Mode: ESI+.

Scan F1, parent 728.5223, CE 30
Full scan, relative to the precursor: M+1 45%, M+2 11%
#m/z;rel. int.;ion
86.0965;3;
184.0732;100;C5H15NO4P+
Call: [M+H]+ of PC 32:3, C40H74NO8P. Confidence 0.97. tR 7.4 min.

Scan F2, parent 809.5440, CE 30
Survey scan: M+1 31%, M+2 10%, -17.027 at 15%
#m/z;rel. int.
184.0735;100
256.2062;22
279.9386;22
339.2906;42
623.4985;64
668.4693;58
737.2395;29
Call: Not annotated. tR 7.8 min.

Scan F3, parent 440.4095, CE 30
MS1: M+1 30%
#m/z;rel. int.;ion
62.0599;7;C2H8NO+
85.0646;2;
102.0912;2;
123.1166;3;C9H15+
283.2632;18;C18H35O2+
300.2897;14;C18H38NO2+
340.3210;72;C21H42NO2+
341.3246;4;
384.3488;3;
440.4099;100;C27H54NO3+ precursor
Call: Ion C27H54NO3+, likely [M+H]+ of C27H53NO3; structure open. Confidence 0.97. tR 7.0 min.
Candidates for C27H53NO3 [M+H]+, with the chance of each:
- 0.20 CCCCCCCCCCCCCCCC(=O)OCCN1C(C)(C)CC(O)CC1(C)C (in silico)
- 0.80 something else

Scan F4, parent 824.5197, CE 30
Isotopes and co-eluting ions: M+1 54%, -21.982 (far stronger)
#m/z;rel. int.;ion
93.0698;3;
146.9817;53;C2H5NaO4P+
184.0732;39;
185.0767;2;
335.2580;3;
463.2209;2;
487.2209;3;
619.4722;7;C41H63O4+
641.4536;100;
642.4568;10;
765.4457;22;C43H67NaO8P+ loss of C3H9N
766.4498;2;
824.5197;11;C46H76NNaO8P+ precursor
Call: Ion C46H76NNaO8P+, likely [M+Na]+ of C46H76NO8P; structure open. Confidence 0.99. tR 7.0 min.

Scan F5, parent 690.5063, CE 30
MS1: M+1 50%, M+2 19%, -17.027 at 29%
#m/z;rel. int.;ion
184.0733;100;C5H15NO4P+
184.0947;3;
185.0775;4;
355.2602;4;C17H40O5P+
423.5077;4;
652.0872;3;
Call: phosphatidylcholine; PC 29:1; C37H72NO8P; [M+H]+. Only the total of carbons and double bonds is known. tR 7.8 min.

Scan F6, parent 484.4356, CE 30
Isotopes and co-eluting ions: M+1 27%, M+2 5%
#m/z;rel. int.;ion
59.0603;4;
73.0284;12;C3H5O2+
88.1120;5;C5H14N+
102.0916;5;C5H12NO+
129.0907;9;C7H13O2+
138.0920;4;C8H12NO+
283.2640;20;
300.2904;10;
340.3210;94;C21H42NO2+
341.3235;5;
425.2459;4;
484.4358;100;C29H58NO4+ precursor
Call: The ion is C29H58NO4+. Confidence 0.92. tR 7.3 min.

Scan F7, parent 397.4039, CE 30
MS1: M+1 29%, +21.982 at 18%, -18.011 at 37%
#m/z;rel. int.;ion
57.0699;39;C4H9+
67.0541;15;C5H7+
69.0698;36;C5H9+
71.0856;14;C5H11+
81.0697;46;C6H9+
83.0852;77;C6H11+
95.0854;100;C7H11+
97.1012;43;C7H13+
109.1010;81;C8H13+
111.1168;26;C8H15+
123.1167;49;C9H15+
137.1325;14;C10H17+
Call: The ion is C26H53O2+. Confidence 1.00. tR 7.3 min.

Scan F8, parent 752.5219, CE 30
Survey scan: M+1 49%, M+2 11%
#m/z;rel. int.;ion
86.0963;3;
184.0733;100;C5H15NO4P+
Call: Ion C42H75NO8P+, likely [M+H]+ of C42H74NO8P; structure open. Confidence 0.99. tR 7.4 min.

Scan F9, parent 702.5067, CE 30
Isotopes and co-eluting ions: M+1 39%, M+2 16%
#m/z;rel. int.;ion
86.0962;3;
89.0596;2;
133.0862;2;
184.0732;100;C5H15NO4P+
185.0773;3;
Call: PC 30:2, C38H72NO8P, [M+H]+; phosphatidylcholine by its class-specific fragments. tR 7.0 min.

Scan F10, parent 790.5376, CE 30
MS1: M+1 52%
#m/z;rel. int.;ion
86.0963;4;
184.0733;100;C5H15NO4P+
Call: Best ion formula, uncertain: C45H77NO8P+. tR 7.2 min.

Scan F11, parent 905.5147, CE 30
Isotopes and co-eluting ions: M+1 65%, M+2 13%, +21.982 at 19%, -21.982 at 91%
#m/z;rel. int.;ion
203.0543;2;
282.9789;4;
283.0189;100;C6H13NaO9P+
339.2914;6;
344.0076;2;
623.5054;8;
645.4876;18;C43H65O4+
663.5010;2;
905.5179;7;C47H79NaO13P+ precursor
Call: [M+Na]+ of PI 38:6, C47H79O13P. Confidence 0.97. tR 7.4 min.

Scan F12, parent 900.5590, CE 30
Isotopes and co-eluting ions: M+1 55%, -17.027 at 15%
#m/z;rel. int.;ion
119.0853;13;C9H11+
126.1627;12;
184.0740;20;
339.2899;47;
505.8343;12;
623.5013;100;
Call: PI 38:6, C47H79O13P, [M+NH4]+; phosphatidylinositol by its class-specific fragments. tR 7.4 min.

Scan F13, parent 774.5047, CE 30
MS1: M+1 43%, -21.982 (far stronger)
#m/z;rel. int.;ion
86.0963;18;C5H12N+
146.9816;48;C2H5NaO4P+
184.0726;28;
285.2420;10;C17H33O3+
569.4579;10;
591.4387;100;
640.3394;5;
715.4269;33;
752.9647;4;
754.5614;4;
774.5039;15;C42H74NNaO8P+ precursor
Call: Ion C42H74NNaO8P+, likely [M+Na]+ of C42H74NO8P; structure open. Confidence 0.96. tR 7.4 min.

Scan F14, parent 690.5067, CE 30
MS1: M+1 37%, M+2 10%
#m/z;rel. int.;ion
175.0442;3;
184.0731;100;C5H15NO4P+
214.9994;3;
358.4321;3;
371.3887;4;
Call: PC 29:1, C37H72NO8P, [M+H]+; phosphatidylcholine by its class-specific fragments. tR 7.5 min.

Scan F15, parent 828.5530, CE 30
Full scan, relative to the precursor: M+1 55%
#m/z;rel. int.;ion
124.9995;2;
184.0733;100;C5H15NO4P+
Call: Ion C48H79NO8P+, likely [M+H]+ of C48H78NO8P; structure open. Confidence 0.99. tR 7.2 min.

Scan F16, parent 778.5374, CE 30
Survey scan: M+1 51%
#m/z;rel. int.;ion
86.0963;3;
184.0733;100;C5H15NO4P+
Call: Ion C44H77NO8P+, likely [M+H]+ of C44H76NO8P; structure open. Confidence 0.97. tR 7.6 min.

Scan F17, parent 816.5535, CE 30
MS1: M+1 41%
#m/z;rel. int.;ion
86.0963;4;
184.0732;100;C5H15NO4P+
Call: Best ion formula, uncertain: C47H79NO8P+. tR 7.6 min.

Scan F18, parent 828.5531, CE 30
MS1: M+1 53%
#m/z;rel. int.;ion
184.0733;100;C5H15NO4P+
Call: Ion C48H79NO8P+, likely [M+H]+ of C48H78NO8P; structure open. Confidence 0.99. tR 7.7 min.

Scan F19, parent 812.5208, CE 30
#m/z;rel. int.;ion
86.0965;10;C5H12N+
146.9813;15;C2H5NaO4P+
184.0732;100;
231.9706;2;
256.7227;2;
323.2590;3;
629.4521;34;
753.4432;6;C42H67NaO8P+ loss of C3H9N
783.1364;3;
Call: The ion is C45H76NNaO8P+. Likely class: Glycerophospholipids. Confidence 0.98. tR 7.2 min.

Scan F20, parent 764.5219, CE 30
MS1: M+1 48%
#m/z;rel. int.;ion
86.0963;3;
184.0733;100;C5H15NO4P+
Call: Best ion formula, uncertain: C43H75NO8P+. tR 7.1 min.

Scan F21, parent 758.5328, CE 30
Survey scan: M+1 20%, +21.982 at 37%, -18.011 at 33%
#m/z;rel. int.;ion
81.0697;9;C6H9+
95.0857;18;C7H11+
109.1016;20;C8H13+
123.1168;11;C9H15+
184.0744;38;C12H10NO+
202.1078;10;C9H16NO4+
279.2322;31;C18H31O2+
293.2121;28;
367.2556;9;
617.5111;100;C39H69O5+
618.5213;16;C35H73NO5P+
Call: The ion is C41H77NO9P+. Confidence 0.98. tR 7.1 min.

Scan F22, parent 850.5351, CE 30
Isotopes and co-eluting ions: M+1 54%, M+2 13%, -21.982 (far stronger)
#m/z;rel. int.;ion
146.9817;53;C2H5NaO4P+
184.0732;3;
361.2734;3;
487.2213;3;
489.2371;2;
645.4880;8;C43H65O4+
667.4692;100;
668.4720;8;
791.4612;21;C45H69NaO8P+ loss of C3H9N
792.4649;2;
850.5341;11;C48H78NNaO8P+ precursor
Call: Ion C48H78NNaO8P+, likely [M+Na]+ of C48H78NO8P; structure open. Confidence 0.97. tR 7.3 min.

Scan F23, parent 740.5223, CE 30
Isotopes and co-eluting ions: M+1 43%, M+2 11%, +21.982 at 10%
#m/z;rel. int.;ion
86.0964;3;
184.0732;100;C5H15NO4P+
Call: Best ion formula, uncertain: C41H75NO8P+. tR 7.5 min.

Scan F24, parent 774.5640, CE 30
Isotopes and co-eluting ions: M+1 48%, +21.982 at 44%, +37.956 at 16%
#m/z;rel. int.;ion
146.9815;10;
184.0730;100;C5H15NO4P+
591.4365;18;C32H64O7P+
633.5161;6;
Call: Ion C42H81NO9P+, likely [M+H]+ of C42H80NO9P; structure open. Confidence 0.90. tR 7.0 min.

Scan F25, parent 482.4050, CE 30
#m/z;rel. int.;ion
89.0595;98;
99.0435;35;C5H7O2+
100.1039;33;
133.0864;100;
184.8154;35;
222.1461;35;
283.1741;83;C12H27O7+
Call: Ion C25H56NO7+, likely [M+NH4]+ of C25H52O7; structure open. Confidence 0.95. tR 6.9 min.
Candidates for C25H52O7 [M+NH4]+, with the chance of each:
- 0.30 CCCCCCCCCCCCCOCCOCCOCCOCCOCCOCCO
- 0.04 CCCCCCCCCCCC(C)OCCOCCOCCOCCOCCOCCO (in silico)
- 0.03 CC(C)CCCCCCCCCCOCCOCCOCCOCCOCCOCCO
- 0.63 something else

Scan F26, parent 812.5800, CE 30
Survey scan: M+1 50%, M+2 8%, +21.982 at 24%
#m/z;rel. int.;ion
86.0964;6;C5H12N+
146.9820;9;
184.0518;3;
184.0731;100;C5H15NO4P+
629.4518;11;C35H66O7P+
753.4508;3;
812.5861;6;C45H83NO9P+ precursor
Call: Best ion formula, uncertain: C45H83NO9P+. tR 7.1 min.

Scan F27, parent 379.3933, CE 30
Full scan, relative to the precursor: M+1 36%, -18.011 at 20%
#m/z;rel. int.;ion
57.0697;35;C4H9+
69.0698;22;C5H9+
81.0697;46;C6H9+
83.0853;68;C6H11+
85.1014;32;C6H13+
95.0852;100;C7H11+
97.1014;55;C7H13+
100.9439;13;
109.1009;93;C8H13+
111.1172;42;C8H15+
123.1171;53;C9H15+
125.1325;16;C9H17+
137.1330;11;C10H17+
159.0382;12;
167.0343;12;
265.7220;12;
361.3828;22;C26H49+ loss of H2O
Call: The ion is C26H51O+. Confidence 0.98. tR 7.3 min.

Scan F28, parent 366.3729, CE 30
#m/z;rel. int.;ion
100.1113;7;C6H14N+
280.2082;6;
284.2948;45;C18H38NO+ loss of C6H10
309.0323;6;
366.3734;100;C24H48NO+ precursor
Call: The ion is C24H48NO+. Confidence 0.98. tR 7.5 min.
Candidates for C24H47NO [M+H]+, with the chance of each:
- 0.09 N-cyclohexyloctadecanamide, CCCCCCCCCCCCCCCCCC(=O)NC1CCCCC1
- 0.04 N-(3-ethylcyclobutyl)octadecanamide, CCCCCCCCCCCCCCCCCC(=O)NC1CC(CC)C1
- 0.87 something else

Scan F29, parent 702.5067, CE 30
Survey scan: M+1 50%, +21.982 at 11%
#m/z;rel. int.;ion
86.0963;3;
89.0595;3;
133.0867;2;
184.0732;100;C5H15NO4P+
Call: phosphatidylcholine; PC 30:2; C38H72NO8P; [M+H]+. tR 7.4 min.

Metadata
Organism or sample type: Caenorhabditis elegans
Acquired on: Thermo Orbitrap ID-X Tribrid
Study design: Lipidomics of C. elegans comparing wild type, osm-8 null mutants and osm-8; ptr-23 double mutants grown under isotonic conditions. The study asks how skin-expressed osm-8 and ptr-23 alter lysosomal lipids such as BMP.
Sample: material: whole worms (day 1 adults); genotype: osm-8(dr170) mutant; medium: NGM plates with OP50, 51 mM NaCl; time: day 1 adult; method: positive mode lipidomics, C18
Study: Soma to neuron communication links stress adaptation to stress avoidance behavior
